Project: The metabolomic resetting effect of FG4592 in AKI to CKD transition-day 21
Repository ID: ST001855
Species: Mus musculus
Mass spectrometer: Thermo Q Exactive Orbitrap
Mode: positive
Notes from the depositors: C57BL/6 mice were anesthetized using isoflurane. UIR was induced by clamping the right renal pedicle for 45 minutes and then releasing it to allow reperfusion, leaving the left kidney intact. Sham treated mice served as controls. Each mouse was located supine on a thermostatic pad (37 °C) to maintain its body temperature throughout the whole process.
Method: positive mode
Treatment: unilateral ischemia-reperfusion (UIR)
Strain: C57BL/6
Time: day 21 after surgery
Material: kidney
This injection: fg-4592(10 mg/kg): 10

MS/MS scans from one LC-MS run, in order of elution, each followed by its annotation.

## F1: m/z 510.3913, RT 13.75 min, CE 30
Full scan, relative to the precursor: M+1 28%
mz 60.081 abund 318 C3H10N+
mz 81.070 abund 211
mz 86.097 abund 1007 C5H12N+
mz 104.107 abund 10000 C5H14NO+
mz 105.111 abund 337
mz 125.000 abund 477 C2H6O4P+
mz 184.073 abund 5762 C5H15NO4P+
mz 256.265 abund 391
mz 339.289 abund 250
mz 510.399 abund 270
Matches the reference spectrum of LPC O-18:0: C26H56NO6P, ion [M+H]+.

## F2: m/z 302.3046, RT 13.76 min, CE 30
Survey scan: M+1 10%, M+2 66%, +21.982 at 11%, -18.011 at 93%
mz 57.071 abund 307 C4H9+
mz 69.071 abund 83 C5H9+
mz 71.086 abund 121 C5H11+
mz 81.070 abund 93 C6H9+
mz 83.049 abund 282 C5H7O+
mz 85.101 abund 147 C6H13+
mz 88.076 abund 163
mz 95.086 abund 120 C7H11+
mz 97.124 abund 70
mz 100.978 abund 83
mz 102.092 abund 345
mz 106.087 abund 171
mz 108.032 abund 74
mz 109.102 abund 73 C8H13+
mz 118.150 abund 69
mz 123.117 abund 492 C9H15+
mz 184.074 abund 96
mz 199.044 abund 75
mz 284.296 abund 364 C18H38NO+ (loss of H2O)
mz 302.305 abund 10000 C18H40NO2+ (precursor)
Ion formula C18H40NO2+; adduct and structure open. Likely class: Fatty Acyls. (p = 1.00)

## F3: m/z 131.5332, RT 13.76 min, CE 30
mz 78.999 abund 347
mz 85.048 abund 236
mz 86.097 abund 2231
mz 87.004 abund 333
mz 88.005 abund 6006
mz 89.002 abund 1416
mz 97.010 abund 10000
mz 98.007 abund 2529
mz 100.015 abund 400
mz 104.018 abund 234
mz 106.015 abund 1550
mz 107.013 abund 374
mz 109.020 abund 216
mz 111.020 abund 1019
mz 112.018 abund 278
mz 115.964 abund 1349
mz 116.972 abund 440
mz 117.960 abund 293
No annotation.

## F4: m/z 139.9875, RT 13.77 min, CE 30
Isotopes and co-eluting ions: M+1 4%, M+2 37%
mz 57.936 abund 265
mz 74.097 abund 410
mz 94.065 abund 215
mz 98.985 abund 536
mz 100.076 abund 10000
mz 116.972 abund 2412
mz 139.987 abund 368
No annotation.

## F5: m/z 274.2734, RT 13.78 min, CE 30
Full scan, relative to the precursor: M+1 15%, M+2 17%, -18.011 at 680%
mz 57.071 abund 140 C4H9+
mz 69.070 abund 58 C5H9+
mz 88.076 abund 231
mz 95.086 abund 68 C7H11+
mz 106.086 abund 355
mz 107.085 abund 62 C8H11+
mz 119.086 abund 55
mz 122.924 abund 155
mz 126.128 abund 83
mz 147.117 abund 58
mz 155.974 abund 85
mz 212.236 abund 54
mz 256.263 abund 382 C16H34NO+ (loss of H2O)
mz 274.274 abund 10000 C16H36NO2+ (precursor)
Ion formula C16H36NO2+; adduct and structure open. (p = 1.00)

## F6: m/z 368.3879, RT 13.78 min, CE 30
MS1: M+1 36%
mz 57.071 abund 129 C4H9+
mz 69.070 abund 90 C5H9+
mz 81.070 abund 263 C6H9+
mz 83.086 abund 94 C6H11+
mz 91.054 abund 62
mz 95.086 abund 287 C7H11+
mz 97.102 abund 102 C7H13+
mz 109.102 abund 149 C8H13+
mz 135.117 abund 87 C10H15+
mz 161.132 abund 75
mz 309.279 abund 106
mz 368.388 abund 10000 C24H50NO+ (precursor)
Ion formula probably C24H50NO+. (p = 0.85)

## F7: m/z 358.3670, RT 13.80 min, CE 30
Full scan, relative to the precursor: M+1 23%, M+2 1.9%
mz 70.066 abund 54
mz 88.076 abund 181
mz 106.086 abund 269
mz 340.357 abund 317 C22H46NO+ (loss of H2O)
mz 358.367 abund 10000 C22H48NO2+ (precursor)
Ion formula C22H48NO2+; adduct and structure open. (p = 1.00)

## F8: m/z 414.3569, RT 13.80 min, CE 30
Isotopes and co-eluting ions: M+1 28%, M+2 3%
mz 60.081 abund 986 C3H10N+
mz 85.029 abund 7969 C4H5O2+
mz 119.086 abund 10000 C9H11+
mz 144.102 abund 244
mz 171.138 abund 469 C10H19O2+
mz 270.278 abund 287
mz 355.284 abund 393
mz 414.355 abund 1537 C24H48NO4+ (precursor)
Fragments are those of a acylcarnitine. Mass fits CAR 17:0, C24H47NO4, as [M+H]+.

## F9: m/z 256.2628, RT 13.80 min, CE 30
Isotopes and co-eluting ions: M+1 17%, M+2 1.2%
mz 57.071 abund 197 C4H9+
mz 69.070 abund 67 C5H9+
mz 71.086 abund 140 C5H11+
mz 81.070 abund 68 C6H9+
mz 85.102 abund 95 C6H13+
mz 88.076 abund 69 C4H10NO+
mz 95.086 abund 89 C7H11+
mz 107.086 abund 87 C8H11+
mz 116.107 abund 61 C6H14NO+
mz 135.080 abund 117
mz 140.068 abund 61
mz 190.001 abund 154
mz 191.996 abund 82
mz 256.263 abund 10000 C16H34NO+ (precursor)
Ion formula C16H34NO+; adduct and structure open. Likely class: Fatty Acyls. (p = 1.00)

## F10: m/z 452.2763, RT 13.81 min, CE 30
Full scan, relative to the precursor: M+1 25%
mz 60.081 abund 453
mz 62.061 abund 1976 C2H8NO+
mz 67.055 abund 253
mz 69.070 abund 682 C5H9+
mz 81.070 abund 500 C6H9+
mz 83.086 abund 757 C6H11+
mz 85.029 abund 2644 C4H5O2+
mz 95.086 abund 565 C7H11+
mz 97.101 abund 595 C7H13+
mz 109.101 abund 318
mz 111.117 abund 205
mz 121.101 abund 399
mz 123.117 abund 246
mz 135.117 abund 340
mz 155.010 abund 703 C3H8O5P+
mz 237.221 abund 436
mz 280.263 abund 851 C18H34NO+
mz 280.299 abund 964 C19H38N+
mz 298.310 abund 351
mz 311.258 abund 10000 C19H35O3+
mz 312.261 abund 1226
lysophosphatidylethanolamine; LPE 16:1; C21H42NO7P; [M+H]+.

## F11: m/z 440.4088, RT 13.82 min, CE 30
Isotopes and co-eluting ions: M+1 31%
mz 57.071 abund 294
mz 62.061 abund 1567 C2H8NO+
mz 83.086 abund 216
mz 85.065 abund 633 C5H9O+
mz 102.091 abund 883 C5H12NO+
mz 123.117 abund 565 C9H15+
mz 184.169 abund 205
mz 283.263 abund 3777 C18H35O2+
mz 284.266 abund 453
mz 300.289 abund 1907 C18H38NO2+
mz 301.293 abund 286
mz 340.320 abund 10000 C21H42NO2+
mz 341.324 abund 1637
mz 384.346 abund 242
mz 440.409 abund 4683 C27H54NO3+ (precursor)
Ion C27H54NO3+, likely [M+H]+ of C27H53NO3; structure open. (p = 0.97).
Chance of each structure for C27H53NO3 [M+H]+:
  CCCCCCCCCCCCCCCC(=O)OCCN1C(C)(C)CC(O)CC1(C)C (in silico), p=0.20
  something else, p=0.80

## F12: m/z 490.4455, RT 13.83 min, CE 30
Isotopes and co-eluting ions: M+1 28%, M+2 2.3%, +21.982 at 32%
mz 85.029 abund 270 C4H5O2+
mz 104.107 abund 177
mz 132.102 abund 173
mz 146.117 abund 130
mz 184.073 abund 141
mz 384.383 abund 5205 C24H50NO2+
mz 385.387 abund 566
mz 428.409 abund 2795 C26H54NO3+ (loss of C2H6O2)
mz 429.413 abund 313
mz 490.446 abund 10000 C28H60NO5+ (precursor)
Ion formula probably C28H60NO5+. (p = 0.87)

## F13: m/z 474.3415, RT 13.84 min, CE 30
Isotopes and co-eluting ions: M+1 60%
mz 62.061 abund 919 C2H8NO+
mz 72.045 abund 2164 C3H6NO+
mz 95.086 abund 280
mz 118.050 abund 10000 C4H8NO3+
mz 118.086 abund 213
mz 120.966 abund 214
mz 184.073 abund 565
mz 311.258 abund 479 C19H35O3+
mz 413.206 abund 281
mz 431.215 abund 1376
mz 432.219 abund 282
Precursor ion composition C25H48NO7+; no structure assigned.

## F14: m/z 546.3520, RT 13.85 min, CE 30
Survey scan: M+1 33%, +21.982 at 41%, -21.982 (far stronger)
mz 86.097 abund 2175 C5H12N+
mz 88.040 abund 258
mz 104.107 abund 10000 C5H14NO+
mz 105.110 abund 314
mz 119.086 abund 226
mz 146.982 abund 2737 C2H5NaO4P+
mz 184.073 abund 2668
mz 185.077 abund 598
mz 341.304 abund 1506
mz 443.254 abund 216
mz 487.279 abund 7324 C23H45NaO7P+ (loss of C3H9N)
mz 488.283 abund 946
Lipid LPC 18:0 (C26H54NO7P, [M+Na]+), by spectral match.

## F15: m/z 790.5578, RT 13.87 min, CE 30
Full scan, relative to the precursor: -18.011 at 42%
mz 86.097 abund 532 C5H12N+
mz 184.073 abund 10000 C5H15NO4P+
mz 185.077 abund 1003
mz 186.078 abund 273
Ion C42H81NO10P+, likely [M+H]+ of C42H80NO10P; structure open. Likely class: Glycerophospholipids. (p = 0.94)

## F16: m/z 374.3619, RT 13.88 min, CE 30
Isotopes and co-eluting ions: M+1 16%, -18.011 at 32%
mz 56.050 abund 186 C3H6N+
mz 57.071 abund 396 C4H9+
mz 58.066 abund 380 C3H8N+
mz 60.045 abund 168 C2H6NO+
mz 71.086 abund 283 C5H11+
mz 74.061 abund 625 C3H8NO+
mz 81.070 abund 143
mz 83.086 abund 128
mz 85.102 abund 93
mz 88.076 abund 427 C4H10NO+
mz 91.055 abund 4109 C7H7+
mz 92.058 abund 91
mz 95.086 abund 164
mz 109.101 abund 177 C8H13+
mz 118.086 abund 358 C5H12NO2+
mz 121.837 abund 84
mz 122.081 abund 916 C4H12NO3+
mz 135.080 abund 342
mz 136.084 abund 334
mz 151.075 abund 84
mz 165.037 abund 87
mz 184.072 abund 93
mz 278.165 abund 136
mz 283.262 abund 104
mz 296.176 abund 316
mz 312.325 abund 1421 C20H42NO+ (loss of C2H6O2)
mz 313.330 abund 147
mz 317.324 abund 128
mz 326.342 abund 2241 C21H44NO+ (loss of CH4O2)
mz 327.345 abund 441
mz 327.758 abund 92
mz 342.071 abund 89
mz 356.352 abund 440 C22H46NO2+ (loss of H2O)
mz 360.083 abund 141
mz 374.365 abund 10000 C22H48NO3+ (precursor)
Ion formula probably C22H48NO3+. (p = 0.51)

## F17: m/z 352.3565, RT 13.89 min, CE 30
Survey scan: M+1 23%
mz 57.071 abund 71
mz 58.066 abund 3118 C3H8N+
mz 59.074 abund 595
mz 60.081 abund 403 C3H10N+
mz 69.071 abund 77
mz 81.070 abund 91
mz 83.086 abund 69
mz 93.070 abund 78
mz 95.086 abund 79
mz 97.102 abund 69
mz 352.357 abund 10000 C23H46NO+ (precursor)
Ion formula C23H46NO+; adduct and structure open. (p = 0.99).
Chance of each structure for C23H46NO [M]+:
  CCCCCCCCC=CCCCCCCCCC(=O)C[N+](C)(C)C (in silico), p=0.08
  trimethyl-[(Z)-3-oxoicos-11-en-2-yl]azanium, CCCCCCCCC=CCCCCCCCC(=O)C(C)[N+](C)(C)C, p=0.04
  something else, p=0.88

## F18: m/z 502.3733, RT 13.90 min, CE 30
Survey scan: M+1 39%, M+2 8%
mz 67.055 abund 217
mz 81.070 abund 218
mz 88.076 abund 428 C4H10NO+
mz 102.092 abund 310
mz 119.086 abund 246
mz 200.201 abund 10000 C12H26NO+
mz 201.204 abund 742
mz 361.273 abund 226
mz 502.376 abund 4109 C27H52NO7+ (precursor)
C27H52NO7+ fits the precursor and fragments; [M+H]+ of C27H51NO7. Structure not assigned.
